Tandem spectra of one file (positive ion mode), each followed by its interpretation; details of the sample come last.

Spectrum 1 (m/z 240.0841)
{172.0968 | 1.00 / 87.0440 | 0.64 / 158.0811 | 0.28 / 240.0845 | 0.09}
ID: Ion C9H15NNaO5+, likely [M+Na]+ of C9H15NO5; structure open. Likely class: Carboxylic acids and derivatives. Another ion of the same compound would help confirm this. Estimated probability 0.92. Observed at 6.5 min.
Peak formulas, by exact mass: 240.0845 C9H15NNaO5+ (precursor); 172.0968 C8H14NO3+ loss of CHNaO2; 158.0811 C7H12NO3+ loss of C2H3NaO2; 87.0440 C4H7O2+

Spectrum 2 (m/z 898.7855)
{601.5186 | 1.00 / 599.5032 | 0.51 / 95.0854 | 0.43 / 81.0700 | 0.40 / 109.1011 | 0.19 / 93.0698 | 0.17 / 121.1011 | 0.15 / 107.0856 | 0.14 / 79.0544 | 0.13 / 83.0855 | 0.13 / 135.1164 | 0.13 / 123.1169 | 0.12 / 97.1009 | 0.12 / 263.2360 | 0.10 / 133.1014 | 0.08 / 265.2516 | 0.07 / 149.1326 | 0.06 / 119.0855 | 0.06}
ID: Level 3: TG 54:5 | C57H100O6 | [M+NH4]+. Only the total of carbons and double bonds is known. Observed at 6.5 min.
Peak formulas, by exact mass: 601.5186 C39H69O4+; 599.5032 C39H67O4+; 265.2516 C18H33O+; 263.2360 C18H31O+; 149.1326 C11H17+; 135.1164 C10H15+; 133.1014 C10H13+; 123.1169 C9H15+; 121.1011 C9H13+; 119.0855 C9H11+; 109.1011 C8H13+; 107.0856 C8H11+; 97.1009 C7H13+; 95.0854 C7H11+; 93.0698 C7H9+; 83.0855 C6H11+; 81.0700 C6H9+; 79.0544 C6H7+

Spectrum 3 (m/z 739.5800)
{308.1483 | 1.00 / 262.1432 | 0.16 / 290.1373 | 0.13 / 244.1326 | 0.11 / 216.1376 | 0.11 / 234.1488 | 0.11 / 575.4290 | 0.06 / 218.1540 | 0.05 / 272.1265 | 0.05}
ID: Not annotated. Observed at 6.6 min.

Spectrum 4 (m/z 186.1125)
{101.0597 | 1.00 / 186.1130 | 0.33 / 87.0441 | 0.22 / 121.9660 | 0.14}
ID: Composition C9H16NO3+; not identified further. Estimated probability 0.99. Observed at 6.7 min.
Peak formulas, by exact mass: 186.1130 C9H16NO3+ (precursor); 101.0597 C5H9O2+ loss of C4H7NO; 87.0441 C4H7O2+ loss of C5H9NO

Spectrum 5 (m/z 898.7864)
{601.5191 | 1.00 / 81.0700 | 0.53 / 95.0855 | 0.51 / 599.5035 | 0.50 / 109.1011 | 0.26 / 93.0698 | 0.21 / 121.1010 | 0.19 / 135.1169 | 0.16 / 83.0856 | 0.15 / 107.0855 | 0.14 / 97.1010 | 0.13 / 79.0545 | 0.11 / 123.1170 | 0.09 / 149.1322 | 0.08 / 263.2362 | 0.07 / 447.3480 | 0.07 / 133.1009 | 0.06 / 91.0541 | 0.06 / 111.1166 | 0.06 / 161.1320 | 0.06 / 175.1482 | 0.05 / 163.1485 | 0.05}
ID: Level 3: TG 54:5 | C57H100O6 | [M+NH4]+. Observed at 6.7 min.
Peak formulas, by exact mass: 601.5191 C39H69O4+; 599.5035 C39H67O4+; 447.3480 C28H47O4+; 263.2362 C18H31O+; 175.1482 C13H19+; 163.1485 C12H19+; 161.1320 C12H17+; 149.1322 C11H17+; 135.1169 C10H15+; 133.1009 C10H13+; 123.1170 C9H15+; 121.1010 C9H13+; 111.1166 C8H15+; 109.1011 C8H13+; 107.0855 C8H11+; 97.1010 C7H13+; 95.0855 C7H11+; 93.0698 C7H9+; 91.0541 C7H7+; 83.0856 C6H11+; 81.0700 C6H9+; 79.0545 C6H7+

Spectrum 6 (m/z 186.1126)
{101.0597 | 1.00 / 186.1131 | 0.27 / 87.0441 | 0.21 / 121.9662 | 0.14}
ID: Composition C9H16NO3+; not identified further. Estimated probability 0.99. Observed at 6.8 min.
Peak formulas, by exact mass: 186.1131 C9H16NO3+ (precursor); 101.0597 C5H9O2+ loss of C4H7NO; 87.0441 C4H7O2+ loss of C5H9NO

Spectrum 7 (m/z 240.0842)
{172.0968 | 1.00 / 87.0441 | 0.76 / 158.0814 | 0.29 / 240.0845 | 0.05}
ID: Ion C9H15NNaO5+, likely [M+Na]+ of C9H15NO5; structure open. Likely class: Carboxylic acids and derivatives. Another ion of the same compound would help confirm this. Estimated probability 0.92. Observed at 6.8 min.
Peak formulas, by exact mass: 240.0845 C9H15NNaO5+ (precursor); 172.0968 C8H14NO3+ loss of CHNaO2; 158.0814 C7H12NO3+ loss of C2H3NaO2; 87.0441 C4H7O2+

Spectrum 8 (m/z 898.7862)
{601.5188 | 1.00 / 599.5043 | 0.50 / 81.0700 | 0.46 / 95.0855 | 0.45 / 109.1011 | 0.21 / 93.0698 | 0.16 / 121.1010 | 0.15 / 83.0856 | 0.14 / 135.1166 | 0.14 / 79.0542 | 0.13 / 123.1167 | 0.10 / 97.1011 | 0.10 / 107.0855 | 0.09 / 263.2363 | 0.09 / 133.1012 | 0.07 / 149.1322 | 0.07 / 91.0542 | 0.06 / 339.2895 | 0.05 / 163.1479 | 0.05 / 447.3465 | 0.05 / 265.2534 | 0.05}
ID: triacylglycerol; TG 54:5; C57H100O6; [M+NH4]+. Observed at 6.8 min.
Peak formulas, by exact mass: 601.5188 C39H69O4+; 599.5043 C39H67O4+; 447.3465 C28H47O4+; 339.2895 C21H39O3+; 265.2534 C18H33O+; 263.2363 C18H31O+; 163.1479 C12H19+; 149.1322 C11H17+; 135.1166 C10H15+; 133.1012 C10H13+; 123.1167 C9H15+; 121.1010 C9H13+; 109.1011 C8H13+; 107.0855 C8H11+; 97.1011 C7H13+; 95.0855 C7H11+; 93.0698 C7H9+; 91.0542 C7H7+; 83.0856 C6H11+; 81.0700 C6H9+; 79.0542 C6H7+

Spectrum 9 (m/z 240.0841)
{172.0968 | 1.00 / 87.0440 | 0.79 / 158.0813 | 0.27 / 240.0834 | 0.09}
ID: Ion C9H15NNaO5+, likely [M+Na]+ of C9H15NO5; structure open. Likely class: Carboxylic acids and derivatives. Another ion of the same compound would help confirm this. Estimated probability 0.92. Observed at 6.9 min.
Peak formulas, by exact mass: 240.0834 C9H15NNaO5+ (precursor); 172.0968 C8H14NO3+ loss of CHNaO2; 158.0813 C7H12NO3+ loss of C2H3NaO2; 87.0440 C4H7O2+

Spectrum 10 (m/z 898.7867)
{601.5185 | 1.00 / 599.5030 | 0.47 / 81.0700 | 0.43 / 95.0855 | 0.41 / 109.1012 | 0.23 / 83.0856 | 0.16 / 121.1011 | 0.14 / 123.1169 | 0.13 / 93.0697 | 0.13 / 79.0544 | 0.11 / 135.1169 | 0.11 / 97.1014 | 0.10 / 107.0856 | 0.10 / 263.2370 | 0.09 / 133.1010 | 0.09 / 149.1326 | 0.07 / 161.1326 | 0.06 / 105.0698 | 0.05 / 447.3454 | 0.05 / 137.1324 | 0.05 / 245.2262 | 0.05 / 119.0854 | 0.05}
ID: triacylglycerol; TG 54:5; C57H100O6; [M+NH4]+. Only the total of carbons and double bonds is known. Observed at 6.9 min.
Peak formulas, by exact mass: 601.5185 C39H69O4+; 599.5030 C39H67O4+; 447.3454 C28H47O4+; 263.2370 C18H31O+; 245.2262 C18H29+; 161.1326 C12H17+; 149.1326 C11H17+; 137.1324 C10H17+; 135.1169 C10H15+; 133.1010 C10H13+; 123.1169 C9H15+; 121.1011 C9H13+; 119.0854 C9H11+; 109.1012 C8H13+; 107.0856 C8H11+; 105.0698 C8H9+; 97.1014 C7H13+; 95.0855 C7H11+; 93.0697 C7H9+; 83.0856 C6H11+; 81.0700 C6H9+; 79.0544 C6H7+

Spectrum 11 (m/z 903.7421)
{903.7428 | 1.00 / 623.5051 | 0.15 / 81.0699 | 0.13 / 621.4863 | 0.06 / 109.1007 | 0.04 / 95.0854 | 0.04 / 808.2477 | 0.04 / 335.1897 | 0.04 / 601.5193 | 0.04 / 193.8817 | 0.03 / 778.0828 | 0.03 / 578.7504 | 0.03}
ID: Ion C57H100NaO6+, likely [M+Na]+ of C57H100O6; structure open. Likely class: Glycerolipids. Estimated probability 0.92. Observed at 7.0 min.
Peak formulas, by exact mass: 903.7428 C57H100NaO6+ (precursor); 623.5051 C41H67O4+; 601.5193 C39H69O4+; 109.1007 C8H13+; 95.0854 C7H11+; 81.0699 C6H9+

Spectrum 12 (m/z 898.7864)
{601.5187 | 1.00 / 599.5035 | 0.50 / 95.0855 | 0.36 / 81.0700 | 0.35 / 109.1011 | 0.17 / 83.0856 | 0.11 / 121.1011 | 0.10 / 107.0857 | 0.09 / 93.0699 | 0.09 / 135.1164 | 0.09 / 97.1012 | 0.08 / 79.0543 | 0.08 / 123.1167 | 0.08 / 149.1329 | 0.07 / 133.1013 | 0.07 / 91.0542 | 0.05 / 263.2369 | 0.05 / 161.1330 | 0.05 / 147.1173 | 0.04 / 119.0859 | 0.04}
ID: [M+NH4]+ of TG 54:5, C57H100O6 (rule-based lipid annotation). Observed at 7.0 min.
Peak formulas, by exact mass: 601.5187 C39H69O4+; 599.5035 C39H67O4+; 263.2369 C18H31O+; 161.1330 C12H17+; 149.1329 C11H17+; 147.1173 C11H15+; 135.1164 C10H15+; 133.1013 C10H13+; 123.1167 C9H15+; 121.1011 C9H13+; 119.0859 C9H11+; 109.1011 C8H13+; 107.0857 C8H11+; 97.1012 C7H13+; 95.0855 C7H11+; 93.0699 C7H9+; 91.0542 C7H7+; 83.0856 C6H11+; 81.0700 C6H9+; 79.0543 C6H7+

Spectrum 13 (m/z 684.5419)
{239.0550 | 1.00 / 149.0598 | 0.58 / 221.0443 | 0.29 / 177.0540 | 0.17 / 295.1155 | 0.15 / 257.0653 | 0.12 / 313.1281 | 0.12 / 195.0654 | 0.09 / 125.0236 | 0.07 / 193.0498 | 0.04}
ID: Unassigned. Observed at 7.1 min.

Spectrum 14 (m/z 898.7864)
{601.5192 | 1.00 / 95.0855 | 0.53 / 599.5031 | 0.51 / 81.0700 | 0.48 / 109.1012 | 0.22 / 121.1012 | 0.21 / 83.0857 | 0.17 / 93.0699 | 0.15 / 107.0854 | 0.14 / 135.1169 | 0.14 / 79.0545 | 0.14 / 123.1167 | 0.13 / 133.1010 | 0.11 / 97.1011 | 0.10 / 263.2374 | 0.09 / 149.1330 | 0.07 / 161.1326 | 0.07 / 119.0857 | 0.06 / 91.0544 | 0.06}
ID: Level 3: TG 54:5 | C57H100O6 | [M+NH4]+. Sum composition; the individual chains are not resolved. Observed at 7.1 min.
Peak formulas, by exact mass: 601.5192 C39H69O4+; 599.5031 C39H67O4+; 263.2374 C18H31O+; 161.1326 C12H17+; 149.1330 C11H17+; 135.1169 C10H15+; 133.1010 C10H13+; 123.1167 C9H15+; 121.1012 C9H13+; 119.0857 C9H11+; 109.1012 C8H13+; 107.0854 C8H11+; 97.1011 C7H13+; 95.0855 C7H11+; 93.0699 C7H9+; 91.0544 C7H7+; 83.0857 C6H11+; 81.0700 C6H9+; 79.0545 C6H7+

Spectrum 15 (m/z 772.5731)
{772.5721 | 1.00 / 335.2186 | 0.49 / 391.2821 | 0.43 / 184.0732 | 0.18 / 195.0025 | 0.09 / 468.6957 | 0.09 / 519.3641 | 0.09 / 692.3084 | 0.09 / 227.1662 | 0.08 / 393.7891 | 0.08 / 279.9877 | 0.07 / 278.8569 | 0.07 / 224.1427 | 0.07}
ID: No confident match or formula. Observed at 7.1 min.

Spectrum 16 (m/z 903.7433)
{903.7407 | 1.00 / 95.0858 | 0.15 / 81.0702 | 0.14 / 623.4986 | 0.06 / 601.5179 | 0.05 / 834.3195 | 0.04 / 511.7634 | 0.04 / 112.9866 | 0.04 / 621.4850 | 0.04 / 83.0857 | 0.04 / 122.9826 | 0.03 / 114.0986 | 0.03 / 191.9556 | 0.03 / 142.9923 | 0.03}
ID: Ion C57H100NaO6+, likely [M+Na]+ of C57H100O6; structure open. Estimated probability 0.91. Observed at 7.2 min.
Peak formulas, by exact mass: 903.7407 C57H100NaO6+ (precursor); 623.4986 C39H68NaO4+; 112.9866 C4HO4+; 95.0858 C7H11+; 83.0857 C6H11+; 81.0702 C6H9+

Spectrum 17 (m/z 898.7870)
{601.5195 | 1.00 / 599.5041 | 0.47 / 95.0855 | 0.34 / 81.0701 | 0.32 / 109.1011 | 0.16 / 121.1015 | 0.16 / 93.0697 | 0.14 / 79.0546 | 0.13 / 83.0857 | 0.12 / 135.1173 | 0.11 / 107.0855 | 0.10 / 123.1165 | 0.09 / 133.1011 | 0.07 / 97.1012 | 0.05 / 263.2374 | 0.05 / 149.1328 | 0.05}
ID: triacylglycerol; TG 54:5; C57H100O6; [M+NH4]+. Sum composition; the individual chains are not resolved. Observed at 7.2 min.
Peak formulas, by exact mass: 601.5195 C39H69O4+; 599.5041 C39H67O4+; 263.2374 C18H31O+; 149.1328 C11H17+; 135.1173 C10H15+; 133.1011 C10H13+; 123.1165 C9H15+; 121.1015 C9H13+; 109.1011 C8H13+; 107.0855 C8H11+; 97.1012 C7H13+; 95.0855 C7H11+; 93.0697 C7H9+; 83.0857 C6H11+; 81.0701 C6H9+; 79.0546 C6H7+

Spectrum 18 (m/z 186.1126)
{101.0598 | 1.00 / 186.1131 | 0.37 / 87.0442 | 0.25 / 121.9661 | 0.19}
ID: Composition C9H16NO3+; not identified further. Estimated probability 0.99. Observed at 7.2 min.
Peak formulas, by exact mass: 186.1131 C9H16NO3+ (precursor); 101.0598 C5H9O2+ loss of C4H7NO; 87.0442 C4H7O2+ loss of C5H9NO

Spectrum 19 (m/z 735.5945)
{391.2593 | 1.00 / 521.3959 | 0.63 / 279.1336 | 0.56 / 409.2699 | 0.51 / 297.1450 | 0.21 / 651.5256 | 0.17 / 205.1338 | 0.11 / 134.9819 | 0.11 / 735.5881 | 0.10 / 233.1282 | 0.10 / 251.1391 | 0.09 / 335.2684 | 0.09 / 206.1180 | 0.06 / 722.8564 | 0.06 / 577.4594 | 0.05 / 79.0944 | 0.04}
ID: Unassigned. Observed at 7.3 min.

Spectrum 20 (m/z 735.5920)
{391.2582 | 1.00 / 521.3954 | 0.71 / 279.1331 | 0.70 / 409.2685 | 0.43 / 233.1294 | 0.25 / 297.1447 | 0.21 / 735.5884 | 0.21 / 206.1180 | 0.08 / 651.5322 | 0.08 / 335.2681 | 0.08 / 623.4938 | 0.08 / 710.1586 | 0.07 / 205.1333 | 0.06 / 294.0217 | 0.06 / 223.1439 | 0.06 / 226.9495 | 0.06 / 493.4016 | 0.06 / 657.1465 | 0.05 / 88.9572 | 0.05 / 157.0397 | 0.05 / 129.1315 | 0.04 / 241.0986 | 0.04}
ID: No annotation. Observed at 7.3 min.

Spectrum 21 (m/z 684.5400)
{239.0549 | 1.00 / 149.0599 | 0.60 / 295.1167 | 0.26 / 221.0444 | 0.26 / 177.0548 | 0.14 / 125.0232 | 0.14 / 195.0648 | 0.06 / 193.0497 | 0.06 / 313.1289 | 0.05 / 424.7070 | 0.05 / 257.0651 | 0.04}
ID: Not annotated. Observed at 7.3 min.

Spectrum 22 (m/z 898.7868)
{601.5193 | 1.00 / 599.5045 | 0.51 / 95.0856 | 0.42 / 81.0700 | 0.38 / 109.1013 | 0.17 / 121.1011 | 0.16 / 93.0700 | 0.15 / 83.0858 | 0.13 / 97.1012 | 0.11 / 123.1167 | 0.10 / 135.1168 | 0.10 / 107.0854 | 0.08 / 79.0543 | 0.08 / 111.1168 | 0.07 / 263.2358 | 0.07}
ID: Lipid: TG 54:5 (C57H100O6, [M+NH4]+). Sum composition; the individual chains are not resolved. Observed at 7.3 min.
Peak formulas, by exact mass: 601.5193 C39H69O4+; 599.5045 C39H67O4+; 263.2358 C18H31O+; 135.1168 C10H15+; 123.1167 C9H15+; 121.1011 C9H13+; 111.1168 C8H15+; 109.1013 C8H13+; 107.0854 C8H11+; 97.1012 C7H13+; 95.0856 C7H11+; 93.0700 C7H9+; 83.0858 C6H11+; 81.0700 C6H9+; 79.0543 C6H7+

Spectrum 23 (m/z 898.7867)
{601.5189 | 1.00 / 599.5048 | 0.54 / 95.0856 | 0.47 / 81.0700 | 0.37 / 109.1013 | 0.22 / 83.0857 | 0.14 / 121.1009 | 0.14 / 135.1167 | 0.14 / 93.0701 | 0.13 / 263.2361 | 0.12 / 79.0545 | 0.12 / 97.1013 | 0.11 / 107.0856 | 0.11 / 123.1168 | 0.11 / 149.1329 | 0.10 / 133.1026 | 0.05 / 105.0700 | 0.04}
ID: Level 3: TG 54:5 | C57H100O6 | [M+NH4]+. Observed at 7.4 min.
Peak formulas, by exact mass: 601.5189 C39H69O4+; 599.5048 C39H67O4+; 263.2361 C18H31O+; 149.1329 C11H17+; 135.1167 C10H15+; 123.1168 C9H15+; 121.1009 C9H13+; 109.1013 C8H13+; 107.0856 C8H11+; 105.0700 C8H9+; 97.1013 C7H13+; 95.0856 C7H11+; 93.0701 C7H9+; 83.0857 C6H11+; 81.0700 C6H9+; 79.0545 C6H7+

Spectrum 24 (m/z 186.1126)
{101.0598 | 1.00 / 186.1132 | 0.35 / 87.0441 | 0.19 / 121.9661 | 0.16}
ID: Composition C9H16NO3+; not identified further. Estimated probability 0.99. Observed at 7.4 min.
Peak formulas, by exact mass: 186.1132 C9H16NO3+ (precursor); 101.0598 C5H9O2+ loss of C4H7NO; 87.0441 C4H7O2+ loss of C5H9NO

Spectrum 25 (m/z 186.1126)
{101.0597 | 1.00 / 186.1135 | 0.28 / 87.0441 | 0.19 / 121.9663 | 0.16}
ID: Composition C9H16NO3+; not identified further. Estimated probability 0.99. Observed at 7.5 min.
Peak formulas, by exact mass: 186.1135 C9H16NO3+ (precursor); 101.0597 C5H9O2+ loss of C4H7NO; 87.0441 C4H7O2+ loss of C5H9NO

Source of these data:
Mass spectrometer: Q-Exactive
Study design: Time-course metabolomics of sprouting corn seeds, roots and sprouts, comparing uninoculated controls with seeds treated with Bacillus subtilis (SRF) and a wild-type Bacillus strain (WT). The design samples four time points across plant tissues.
This injection: run type: blank
Data set: Corn Time Laps II
Keywords: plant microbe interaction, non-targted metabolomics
